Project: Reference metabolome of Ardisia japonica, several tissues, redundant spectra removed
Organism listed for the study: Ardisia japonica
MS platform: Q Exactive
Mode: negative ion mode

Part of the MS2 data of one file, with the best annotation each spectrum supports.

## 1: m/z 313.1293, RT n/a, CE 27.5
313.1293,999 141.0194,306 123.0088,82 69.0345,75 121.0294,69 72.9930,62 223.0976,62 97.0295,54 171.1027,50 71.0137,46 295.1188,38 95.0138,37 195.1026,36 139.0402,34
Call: C15H21O7-; most likely C15H22O7 as [M-H]-. No structure assigned.
Assigned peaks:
  313.1293: precursor
  295.1188: C15H19O6-
  223.0976: C12H15O4-
  195.1026: C11H15O3-
  171.1027: C9H15O3-
  141.0194: C6H5O4-
  139.0402: C7H7O3-
  121.0294: C7H5O2-
  97.0295: C5H5O2-
  95.0138: C5H3O2-
  72.9930: C2HO3-
  71.0137: C3H3O2-
  69.0345: C4H5O-

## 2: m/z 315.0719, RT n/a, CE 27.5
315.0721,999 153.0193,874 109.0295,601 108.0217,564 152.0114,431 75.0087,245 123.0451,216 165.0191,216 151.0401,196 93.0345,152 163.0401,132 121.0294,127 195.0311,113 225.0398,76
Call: C13H15O9-; most likely C13H16O9 as [M-H]-. No structure assigned. Likely class: Organooxygen compounds.
Assigned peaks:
  315.0721: precursor
  225.0398: C10H9O6-
  165.0191: C8H5O4-
  163.0401: C9H7O3-
  153.0193: C7H5O4-
  152.0114: C7H4O4-•
  151.0401: C8H7O3-
  123.0451: C7H7O2-
  121.0294: C7H5O2-
  109.0295: C6H5O2-
  108.0217: C6H4O2-•
  93.0345: C6H5O-
  75.0087: C2H3O3-
Possible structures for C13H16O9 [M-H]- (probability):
  gentisic acid 5-O-beta-glucoside, O=C(O)c1cc(OC2OC(CO)C(O)C(O)C2O)ccc1O (0.15)
  Protocatechuic acid 4-O-beta-glucoside, O=C(O)c1ccc(OC2OC(CO)C(O)C(O)C2O)c(O)c1 (0.04)
  2,3-dihydroxybenzoic acid 3-O-glucoside, O=C(O)c1cccc(OC2OC(CO)C(O)C(O)C2O)c1O (0.03)
  2,5-dihydroxybenzoic acid 2-O-glucoside, O=C(O)c1cc(O)ccc1OC1OC(CO)C(O)C(O)C1O (0.03)
  not listed (0.75)

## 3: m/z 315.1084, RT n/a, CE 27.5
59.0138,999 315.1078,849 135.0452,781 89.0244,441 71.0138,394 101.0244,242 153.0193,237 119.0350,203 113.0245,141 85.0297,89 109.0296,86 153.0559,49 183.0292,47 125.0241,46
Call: [M-H]- of Hydroxytyrosol 1-O-glucoside (C14H20O8); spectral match. Oc1cc(CCOC2OC(CO)C(O)C(O)C2O)ccc1O Regioisomers cannot be ruled out by MS2. Class: Organic oxygen compounds / Organooxygen compounds.
Assigned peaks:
  315.1078: precursor
  153.0559: C8H9O3-
  135.0452: C8H7O2-
  119.0350: C4H7O4-
  113.0245: C5H5O3-
  101.0244: C4H5O3-
  89.0244: C3H5O3-
  85.0297: C4H5O2-
  71.0138: C3H3O2-
  59.0138: C2H3O2-

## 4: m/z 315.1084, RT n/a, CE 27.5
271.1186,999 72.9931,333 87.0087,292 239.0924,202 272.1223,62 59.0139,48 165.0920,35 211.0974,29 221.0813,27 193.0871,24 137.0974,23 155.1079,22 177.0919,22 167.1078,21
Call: C14H19O8-; most likely C14H20O8 as [M-H]-. No structure assigned.
Assigned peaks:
  271.1186: C13H19O6-
  239.0924: C12H15O5-
  87.0087: C3H3O3-
  72.9931: C2HO3-
  59.0139: C2H3O2-

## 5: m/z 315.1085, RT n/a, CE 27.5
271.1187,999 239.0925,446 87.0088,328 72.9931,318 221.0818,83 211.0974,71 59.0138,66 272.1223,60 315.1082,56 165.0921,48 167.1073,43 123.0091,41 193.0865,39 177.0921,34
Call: C14H19O8-; most likely C14H20O8 as [M-H]-. No structure assigned.
Assigned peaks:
  315.1082: precursor
  271.1187: C13H19O6-
  239.0925: C12H15O5-
  221.0818: C12H13O4-
  211.0974: C11H15O4-
  167.1073: C10H15O2-
  165.0921: C10H13O2-
  87.0088: C3H3O3-
  72.9931: C2HO3-
  59.0138: C2H3O2-
